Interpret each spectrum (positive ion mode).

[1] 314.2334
[314.2342,100] [C17H32NO4+ (precursor)]; [85.0297,14] [C4H5O2+]; [255.1622,5] [C14H23O4+ (loss of C3H9N)]; [153.1257,4]; [212.2007,2] [C13H26NO+]; [157.0507,2] [C7H9O4+]; [257.2414,2]; [179.1096,2]; [256.1628,2]; [159.0802,2] [C11H11O+]; [149.0672,2]; [87.0995,2]; [144.1018,2] [C7H14NO2+]; [219.1379,2] [C14H19O2+ (loss of C3H13NO2)]
Annotation: CAR 10:1, C17H31NO4, [M+H]+; acylcarnitine by its class-specific fragments. The chain is known only by its carbons and double bonds. Observed at 261 s.

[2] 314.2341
[314.2347,100] [C17H32NO4+ (precursor)]; [85.0291,35] [C4H5O2+]; [255.1617,19] [C14H23O4+ (loss of C3H9N)]; [135.1165,8] [C10H15+]; [287.1414,5]; [153.1286,5] [C10H17O+]; [256.1618,5]; [199.0852,5]; [256.1160,4]; [227.1133,4]; [197.1044,3]; [269.1296,3]; [162.0896,3]; [136.0762,3] [C8H10NO+]
Annotation: Composition C17H32NO4+; not identified further. Observed at 262 s.

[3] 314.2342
[314.2342,100] [C17H32NO4+ (precursor)]; [85.0291,55] [C4H5O2+]; [255.1602,7] [C14H23O4+ (loss of C3H9N)]; [269.1284,6]; [144.1036,6] [C7H14NO2+]; [227.1155,5]; [287.1360,5]; [255.1136,4]; [153.1306,4]; [135.1195,3]; [86.0312,3]; [184.1041,2]; [210.0953,2]; [198.1164,2]
Annotation: Lipid: CAR 10:1 (C17H31NO4, [M+H]+). Double-bond position and branching are not determined. Observed at 264 s.

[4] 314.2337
[314.2344,100] [C17H32NO4+ (precursor)]; [85.0289,26] [C4H5O2+]; [255.1620,8] [C14H23O4+ (loss of C3H9N)]; [153.1303,1]; [135.1184,1]; [144.1013,1]; [256.1675,1]; [97.0657,1]
Annotation: acylcarnitine; CAR 10:1; C17H31NO4; [M+H]+. Observed at 266 s.

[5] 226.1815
[226.1805,100] [C13H24NO2+ (precursor)]; [97.1024,13] [C7H13+]; [163.1498,13] [C12H19+ (loss of CH5NO2)]; [180.1770,13] [C12H22N+ (loss of CH2O2)]; [198.1862,11] [C12H24NO+ (loss of CO)]; [208.1701,9] [C13H22NO+ (loss of H2O)]; [121.1044,6]; [181.1605,5] [C12H21O+ (loss of CH3NO)]; [123.1170,4] [C9H15+]; [199.1894,4]; [81.0710,3] [C6H9+]; [111.0813,3] [C7H11O+]; [128.1101,3]; [100.0770,3] [C5H10NO+]
Annotation: Composition C13H24NO2+; not identified further. Observed at 266 s.

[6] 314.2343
[314.2343,100] [C17H32NO4+ (precursor)]; [85.0288,24] [C4H5O2+]; [255.1598,7] [C14H23O4+ (loss of C3H9N)]; [312.2156,3]; [135.1183,2] [C10H15+]; [153.1306,2]; [97.0658,2] [C6H9O+]; [169.1213,1]; [144.0991,1]; [239.0658,1]; [253.1449,1]; [199.7832,1]; [256.1677,1]; [247.0929,1]
Annotation: Composition C17H32NO4+; not identified further. Observed at 267 s.

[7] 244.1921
[226.1798,100] [C13H24NO2+ (loss of H2O)]; [227.1839,15]; [180.1750,14] [C12H22N+ (loss of CH2O2 + H2O)]; [226.2193,13]; [244.1935,9] [C13H26NO3+ (precursor)]; [181.1625,8]; [163.1483,8] [C12H19+ (loss of CH7NO3)]; [198.1826,6]; [183.1494,6]; [81.0689,6]; [124.1126,5] [C8H14N+]; [121.1027,5] [C9H13+]; [228.1844,4]; [83.0859,4] [C6H11+]
Annotation: C13H26NO3+; most likely C13H25NO3 as [M+H]+. No structure assigned. Observed at 268 s.

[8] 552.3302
[184.0739,100] [C5H15NO4P+]; [552.3290,71] [C26H51NO9P+ (precursor)]; [104.1076,48] [C5H14NO+]; [534.3286,35]; [86.0973,15] [C5H12N+]; [124.9999,11] [C2H6O4P+]; [535.3260,8]; [507.5023,6]; [357.2862,6]; [550.3206,5]; [456.0876,5]; [250.0906,5]; [535.3752,5]; [412.2035,5]
Annotation: Composition C26H51NO9P+; not identified further. Observed at 288 s.

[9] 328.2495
[328.2480,100] [C18H34NO4+ (precursor)]; [85.0288,40] [C4H5O2+]; [144.1026,8] [C7H14NO2+]; [83.0862,7] [C6H11+]; [125.1311,7]; [287.1450,6]; [289.0392,6]; [269.1795,5]; [166.0764,5]; [303.0791,5]; [227.0676,5]; [288.9987,5]; [131.0846,5]; [156.9932,4]
Annotation: Composition C18H34NO4+; not identified further. Observed at 292 s.

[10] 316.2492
[316.2495,100] [C17H34NO4+ (precursor)]; [85.0286,24] [C4H5O2+]; [257.1738,6]; [144.1019,2] [C7H14NO2+]; [258.1743,1]; [81.0694,1]; [155.1429,1]; [86.0331,1]
Annotation: acylcarnitine; CAR 10:0; C17H33NO4; [M+H]+. The spectrum gives chain length, not branching or attachment site. Observed at 295 s.

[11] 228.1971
[228.1971,100] [C13H26NO2+ (precursor)]; [193.1583,50] [C13H21O+ (loss of H2O + NH3)]; [175.1501,42] [C13H19+ (loss of 2 H2O + NH3)]; [95.0859,42] [C7H11+]; [211.1724,42]; [109.1030,22] [C8H13+]; [81.0714,17] [C6H9+]; [83.0866,16] [C6H11+]; [97.1008,13] [C7H13+]; [137.0939,12]; [151.1476,9]; [151.1135,9] [C10H15O+ (loss of C3H11NO)]; [194.1631,8]; [212.1734,7]
Annotation: Composition C13H26NO2+; not identified further. Observed at 298 s.

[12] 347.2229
[347.2230,100] [C21H31O4+ (precursor)]; [329.2114,48] [C21H29O3+ (loss of H2O)]; [165.0920,47] [C10H13O2+]; [203.1071,24] [C13H15O2+]; [311.2030,15] [C21H27O2+ (loss of 2 H2O)]; [330.2172,10]; [177.1293,9] [C12H17O+]; [217.1230,9] [C14H17O2+]; [177.0910,9] [C11H13O2+]; [205.1219,5] [C13H17O2+]; [166.0948,5]; [319.1930,5] [C19H27O4+ (loss of C2H4)]; [191.1072,4] [C12H15O2+]; [301.2201,4] [C20H29O2+ (loss of CH2O2)]
Annotation: Composition C21H31O4+; not identified further. Observed at 300 s.

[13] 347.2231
[347.2233,100] [C21H31O4+ (precursor)]; [329.2130,49] [C21H29O3+ (loss of H2O)]; [165.0915,47] [C10H13O2+]; [203.1056,22]; [311.2039,13] [C21H27O2+ (loss of 2 H2O)]; [330.2182,12]; [189.0916,9] [C12H13O2+]; [177.0900,8]; [149.0975,8] [C10H13O+]; [217.1209,8]; [205.1222,8] [C13H17O2+]; [137.0986,6]; [231.1370,5]; [177.1298,4]
Annotation: C21H31O4+; most likely C21H30O4 as [M+H]+. No structure assigned. Observed at 301 s.
Ranked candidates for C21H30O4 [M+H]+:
  13% Cc1c(C)c2c(c(C)c1O)C=CC(C)(CCCC(C)CCC(=O)O)O2 (in silico)
  87% something else

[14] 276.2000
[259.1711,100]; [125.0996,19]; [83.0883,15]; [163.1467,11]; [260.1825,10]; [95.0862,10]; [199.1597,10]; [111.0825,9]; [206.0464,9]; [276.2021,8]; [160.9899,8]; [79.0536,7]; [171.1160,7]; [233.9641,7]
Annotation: No annotation. Observed at 305 s.

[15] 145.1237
[145.1224,100] [C8H17O2+ (precursor)]; [89.0607,72]; [103.0753,47] [C5H11O2+ (loss of C3H6)]; [75.0434,24] [C3H7O2+ (loss of C5H10)]; [101.0603,20] [C5H9O2+ (loss of C3H8)]; [133.8543,11]; [84.9599,10]; [127.1041,9]; [87.0442,8] [C4H7O2+ (loss of C4H10)]; [127.0422,8]; [83.0512,6]
Annotation: C8H17O2+; most likely C8H16O2 as [M+H]+. No structure assigned. Observed at 309 s.
Ranked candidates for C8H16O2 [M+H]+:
  52% octanoate, CCCCCCCC(=O)O
  10% Methyl heptanoate, CCCCCCC(=O)OC
  5% 6-Methylheptanoic acid, CC(C)CCCCC(=O)O
  5% 2-Methylheptanoic acid, CCCCCC(C)C(=O)O
  3% 5-Methylheptanoic acid, CCC(C)CCCC(=O)O
  25% something else

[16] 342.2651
[342.2664,100] [C19H36NO4+ (precursor)]; [85.0294,24] [C4H5O2+]; [283.1889,7]; [144.1036,6] [C7H14NO2+]; [179.0549,3]; [259.0818,2]; [201.1182,2]; [121.1044,2]; [250.1243,2]; [105.0624,2]; [223.2077,2] [C15H27O+]; [295.2012,2]; [107.0405,1]; [135.0786,1]
Annotation: Composition C19H36NO4+; not identified further. Observed at 318 s.

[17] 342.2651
[342.2644,100] [C19H36NO4+ (precursor)]; [240.2346,85] [C15H30NO+]; [85.0291,31] [C4H5O2+]; [241.2346,14]; [283.1909,7] [C16H27O4+ (loss of C3H9N)]; [144.1001,4]; [183.1783,4]; [163.1482,3]; [86.0311,3]; [251.1709,2]
Annotation: Composition C19H36NO4+; not identified further. Class: Fatty Acyls. Observed at 321 s.

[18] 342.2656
[342.2663,100] [C19H36NO4+ (precursor)]; [85.0287,28] [C4H5O2+]; [240.2347,19] [C15H30NO+]; [283.1949,5]; [241.2356,3]; [144.1019,2] [C7H14NO2+]; [86.0323,2]; [121.1023,2] [C9H13+]; [81.0713,1] [C6H9+]; [284.1918,1]; [325.2596,1]; [135.1137,1]; [228.0721,1]; [163.1505,1]
Annotation: Lipid: CAR 12:1 (C19H35NO4, [M+H]+). The chain is known only by its carbons and double bonds. Observed at 322 s.

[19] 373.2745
[355.2645,100] [C24H35O2+ (loss of H2O)]; [373.2752,42] [C24H37O3+ (precursor)]; [356.2683,22]; [371.2133,13]; [145.1016,11] [C11H13+]; [213.1598,9]; [173.1349,9]; [119.0864,8] [C9H11+]; [227.1786,7]; [166.0803,7]; [133.1001,7]; [337.2430,7]; [157.0988,6]; [200.1567,6]
Annotation: Composition C24H37O3+; not identified further. Observed at 324 s.

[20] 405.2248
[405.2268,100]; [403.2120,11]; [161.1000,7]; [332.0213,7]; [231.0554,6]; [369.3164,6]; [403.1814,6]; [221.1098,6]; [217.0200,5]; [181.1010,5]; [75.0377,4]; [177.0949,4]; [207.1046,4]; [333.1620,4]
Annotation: Unassigned. Observed at 325 s.

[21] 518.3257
[184.0743,100] [C5H15NO4P+]; [518.3231,70] [C26H49NO7P+ (precursor)]; [104.1087,13] [C5H14NO+]; [124.9989,10]; [500.3144,5] [C26H47NO6P+ (loss of H2O)]; [86.0962,5] [C5H12N+]; [507.5109,4]; [351.0258,4]; [84.0634,4]; [263.1271,3]; [501.3110,3]; [515.2976,3]; [104.0897,3]; [187.0509,3]
Annotation: Lipid: LPC 18:3 (C26H48NO7P, [M+H]+). The chain is known only by its carbons and double bonds. Observed at 330 s.

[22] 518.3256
[184.0732,100] [C5H15NO4P+]; [518.3245,53] [C26H49NO7P+ (precursor)]; [125.0009,30] [C2H6O4P+]; [104.1063,24]; [246.0863,10]; [471.3357,10]; [405.1942,9]; [81.0715,8] [C6H9+]; [327.2969,8]; [130.0832,7]; [416.6801,7]; [191.1775,7]; [344.1716,7]; [423.1359,7]
Annotation: LPC 18:3, C26H48NO7P, [M+H]+; lysophosphatidylcholine by its class-specific fragments. Observed at 332 s.

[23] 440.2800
[440.2834,100] [C20H43NO7P+ (precursor)]; [184.0746,94] [C5H15NO4P+]; [104.1073,51] [C5H14NO+]; [422.2714,9] [C20H41NO6P+ (loss of H2O)]; [86.0958,6] [C5H12N+]; [185.0766,5]; [355.2112,4]; [438.2954,4]; [423.2805,3]; [104.0633,3]; [193.0840,3]; [123.0815,3]; [363.2334,3]; [125.0017,3]
Annotation: Fragments are those of a lysophosphatidylcholine. Mass fits LPC 12:0, C20H42NO7P, as [M+H]+. Branching and the place of the chain on the backbone are not determined. Observed at 333 s.

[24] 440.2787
[440.2779,100] [C20H43NO7P+ (precursor)]; [184.0736,58] [C5H15NO4P+]; [104.1081,20] [C5H14NO+]; [422.2657,7]; [124.9994,6] [C2H6O4P+]; [86.0969,4] [C5H12N+]; [185.0772,4]; [257.2107,4] [C15H29O3+]; [438.2835,2]; [105.1114,2]; [258.1156,2]; [159.1401,2]; [200.0457,2]; [123.1224,2]
Annotation: Level 3: LPC 12:0 | C20H42NO7P | [M+H]+. The spectrum gives chain length, not branching or attachment site. Observed at 334 s.

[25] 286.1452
[286.1454,100] [C17H20NO3+ (precursor)]; [201.0556,68] [C12H9O3+ (loss of C5H11N)]; [135.0454,12] [C8H7O2+]; [143.0488,11] [C10H7O+]; [115.0557,9] [C9H7+]; [171.0452,8] [C11H7O2+]; [173.0591,6]; [159.0447,4] [C10H7O2+]; [202.0593,4]; [84.0809,2]
Annotation: [M+H]+ of Piperine (C17H19NO3); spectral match. O=C(C=CC=Cc1ccc2c(c1)OCO2)N1CCCCC1. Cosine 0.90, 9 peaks. Observed at 345 s.

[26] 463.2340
[287.2014,100] [C19H27O2+]; [191.1087,85] [C12H15O2+]; [463.2338,50] [C25H35O8+ (precursor)]; [141.0182,38] [C6H5O4+]; [217.1212,26]; [205.1211,21]; [288.2122,17] [C19H28O2+•]; [149.0594,13] [C9H9O2+]; [159.0319,13]; [163.0771,10] [C10H11O2+]; [231.1369,9]; [245.1557,9] [C16H21O2+]; [165.0906,8]; [175.0786,7]
Annotation: Composition C25H35O8+; not identified further. Observed at 348 s.

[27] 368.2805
[368.2817,100] [C21H38NO4+ (precursor)]; [85.0291,21] [C4H5O2+]; [189.1637,4] [C14H21+]; [123.1181,3] [C9H15+]; [119.0847,2]; [213.1101,1]; [95.0864,1] [C7H11+]; [81.0697,1] [C6H9+]; [133.1012,1] [C10H13+]; [163.1505,1]; [103.0407,1] [C4H7O3+]; [149.1296,1]; [125.0973,1] [C8H13O+]; [91.0546,1] [C7H7+]
Annotation: Composition C21H38NO4+; not identified further. Observed at 348 s.

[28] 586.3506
[184.0743,100]; [568.3400,65] [C28H52NNaO7P+ (loss of H2O)]; [104.1072,47] [C5H14NO+]; [566.3258,31]; [569.3461,17]; [584.3317,16]; [570.3562,15]; [567.3330,14]; [124.9991,12]; [586.3484,12] [C28H54NNaO8P+ (precursor)]; [86.1011,9]; [548.3138,6]; [185.0744,5]; [410.3215,4]
Annotation: Composition C28H54NNaO8P+; not identified further. This ion alone may not settle the call. Observed at 366 s.

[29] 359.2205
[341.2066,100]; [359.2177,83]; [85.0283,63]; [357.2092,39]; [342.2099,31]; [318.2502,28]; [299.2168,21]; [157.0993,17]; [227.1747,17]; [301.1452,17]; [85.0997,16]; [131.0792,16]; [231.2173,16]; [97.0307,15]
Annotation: Unassigned. Observed at 369 s.

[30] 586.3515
[184.0735,100]; [568.3412,98] [C28H52NNaO7P+ (loss of H2O)]; [104.1075,45] [C5H14NO+]; [583.2612,36]; [569.3426,32]; [584.2606,31]; [570.3539,26]; [586.3555,15] [C28H54NNaO8P+ (precursor)]; [437.1856,10]; [288.1535,9]; [287.1438,9]; [411.0756,8]; [525.2510,8]; [459.2687,8]
Annotation: Composition C28H54NNaO8P+; not identified further. This ion alone may not settle the call. Observed at 370 s.

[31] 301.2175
[301.2182,100] [C20H29O2+ (precursor)]; [131.0867,29] [C10H11+]; [185.0971,24] [C13H13O+]; [117.0696,24] [C9H9+]; [93.0709,24] [C7H9+]; [129.0686,23]; [171.1189,23] [C13H15+]; [157.1011,18] [C12H13+]; [119.0859,17] [C9H11+]; [143.0850,15]; [105.0701,14] [C8H9+]; [155.0856,12] [C12H11+]; [265.1967,12] [C20H25+ (loss of 2 H2O)]; [149.1347,12]
Annotation: Composition C20H29O2+; not identified further. Observed at 375 s.

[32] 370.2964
[370.2973,100] [C21H40NO4+ (precursor)]; [85.0291,14] [C4H5O2+]; [268.2642,6] [C17H34NO+]; [311.2234,4] [C18H31O4+ (loss of C3H9N)]; [191.1829,2]; [144.1041,2]; [95.0836,1]; [83.0866,1] [C6H11+]; [269.2683,1]; [135.1159,1]; [157.0535,1]; [312.2226,1]; [86.0305,1]
Annotation: CAR 14:1, C21H39NO4, [M+H]+; acylcarnitine by its class-specific fragments. Observed at 378 s.

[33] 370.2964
[370.2965,100] [C21H40NO4+ (precursor)]; [85.0287,20] [C4H5O2+]; [311.2227,3] [C18H31O4+ (loss of C3H9N)]; [268.2652,3] [C17H34NO+]; [144.1027,2] [C7H14NO2+]; [86.0316,1]; [191.1836,1]; [209.1901,1] [C14H25O+]; [135.1168,1] [C10H15+]; [121.0990,1]; [97.0655,1]; [312.2278,1]; [145.1043,1]; [95.0862,1]
Annotation: Lipid: CAR 14:1 (C21H39NO4, [M+H]+). Observed at 379 s.

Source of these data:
Species: Homo sapiens
Mass spectrometer: maXis 4G
Preparation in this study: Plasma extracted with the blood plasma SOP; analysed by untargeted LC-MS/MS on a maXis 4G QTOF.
Clinical group: healthy
Material: blood plasma
Dataset: Nobel twin study blood plasma
MassIVE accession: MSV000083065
